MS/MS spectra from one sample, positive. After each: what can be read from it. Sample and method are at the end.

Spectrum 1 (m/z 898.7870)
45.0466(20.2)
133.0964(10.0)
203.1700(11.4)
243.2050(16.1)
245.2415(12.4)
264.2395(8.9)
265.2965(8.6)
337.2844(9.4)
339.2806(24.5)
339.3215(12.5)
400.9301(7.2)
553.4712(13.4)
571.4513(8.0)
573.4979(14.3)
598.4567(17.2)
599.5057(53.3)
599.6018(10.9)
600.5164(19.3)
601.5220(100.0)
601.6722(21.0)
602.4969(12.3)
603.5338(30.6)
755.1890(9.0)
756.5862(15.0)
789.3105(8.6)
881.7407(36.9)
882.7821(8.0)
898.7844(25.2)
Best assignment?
Lipid: TG 54:5 (C57H100O6, [M+NH4]+). RT 746 s.
Peak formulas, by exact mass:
898.7844 C57H104NO6+ precursor
603.5338 C39H71O4+
601.5220 C39H69O4+
599.5057 C39H67O4+
598.4567 C38H62O5+•

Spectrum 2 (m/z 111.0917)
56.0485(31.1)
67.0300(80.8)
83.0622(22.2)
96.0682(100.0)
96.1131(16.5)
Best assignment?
Composition C6H11N2+; not identified further. (p = 1.00). RT 821 s.
Peak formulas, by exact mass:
67.0300 C3H3N2+ (C3H8 lost)

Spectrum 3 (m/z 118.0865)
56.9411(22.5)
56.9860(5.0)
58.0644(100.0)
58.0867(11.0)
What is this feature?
Composition C5H12NO2+; not identified further. (p = 0.99). RT 811 s.
Peak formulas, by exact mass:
58.0644 C3H8N+ (C2H4O2 lost)

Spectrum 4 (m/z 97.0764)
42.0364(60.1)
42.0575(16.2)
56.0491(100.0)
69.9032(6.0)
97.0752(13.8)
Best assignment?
Composition C5H9N2+; not identified further. (p = 0.99). RT 747 s.
Peak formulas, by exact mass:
97.0752 C5H9N2+ precursor
56.0491 C3H6N+ (C2H3N lost)

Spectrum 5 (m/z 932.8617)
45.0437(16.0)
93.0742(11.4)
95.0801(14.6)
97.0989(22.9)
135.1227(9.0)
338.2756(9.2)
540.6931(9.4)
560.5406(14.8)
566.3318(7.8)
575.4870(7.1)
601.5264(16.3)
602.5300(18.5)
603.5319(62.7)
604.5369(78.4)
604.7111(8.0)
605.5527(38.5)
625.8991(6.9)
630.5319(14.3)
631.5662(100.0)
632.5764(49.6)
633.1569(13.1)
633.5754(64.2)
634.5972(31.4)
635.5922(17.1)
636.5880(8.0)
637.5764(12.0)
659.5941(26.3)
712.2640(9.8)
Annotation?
[M+NH4]+ of TG 56:2, C59H110O6 (rule-based lipid annotation). RT 737 s.
Peak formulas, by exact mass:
659.5941 C43H79O4+
637.5764 C40H77O5+
632.5764 C41H76O4+•
631.5662 C41H75O4+
605.5527 C39H73O4+
603.5319 C39H71O4+
602.5300 C39H70O4+•
560.5406 C37H70NO2+

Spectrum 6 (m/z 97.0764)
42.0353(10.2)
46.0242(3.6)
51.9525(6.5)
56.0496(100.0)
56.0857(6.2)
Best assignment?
Composition C5H9N2+; not identified further. (p = 0.98). RT 755 s.
Peak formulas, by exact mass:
56.0496 C3H6N+ (C2H3N lost)

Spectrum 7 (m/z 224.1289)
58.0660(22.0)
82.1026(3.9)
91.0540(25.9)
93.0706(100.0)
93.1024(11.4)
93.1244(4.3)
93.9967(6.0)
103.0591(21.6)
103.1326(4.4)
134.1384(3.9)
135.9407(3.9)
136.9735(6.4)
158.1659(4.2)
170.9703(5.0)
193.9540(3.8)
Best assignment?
Composition C12H18NO3+; not identified further. (p = 0.96). RT 762 s.
Peak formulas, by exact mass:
93.0706 C7H9+
91.0540 C7H7+
58.0660 C3H8N+

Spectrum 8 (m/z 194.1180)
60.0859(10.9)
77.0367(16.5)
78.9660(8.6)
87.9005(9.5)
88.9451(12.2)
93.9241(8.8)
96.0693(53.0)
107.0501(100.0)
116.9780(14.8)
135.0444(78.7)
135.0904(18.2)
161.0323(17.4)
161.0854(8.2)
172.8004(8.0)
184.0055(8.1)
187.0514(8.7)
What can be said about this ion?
Composition C11H16NO2+; not identified further. (p = 0.99). RT 773 s.
Peak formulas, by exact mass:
135.0444 C8H7O2+ (C3H9N lost)
107.0501 C7H7O+ (C4H9NO lost)

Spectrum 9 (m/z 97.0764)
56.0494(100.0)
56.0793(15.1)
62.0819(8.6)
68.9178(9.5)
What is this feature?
Composition C5H9N2+; not identified further. (p = 0.98). RT 801 s.
Peak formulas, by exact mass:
56.0494 C3H6N+ (C2H3N lost)

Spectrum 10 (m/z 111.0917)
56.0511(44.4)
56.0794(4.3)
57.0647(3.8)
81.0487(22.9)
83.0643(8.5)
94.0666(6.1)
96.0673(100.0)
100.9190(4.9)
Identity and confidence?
Composition C6H11N2+; not identified further. Class: Azoles. (p = 1.00). RT 754 s.

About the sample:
Sample origin: Arabidopsis thaliana
Run details: genotype: transgenic line 111 (introduced gene); method: Q-TOF positive MS/MS
Project: Metabolomics Workbench ST000320 - GNPS - Single treatment gene impact on Arabidopsis metabolites
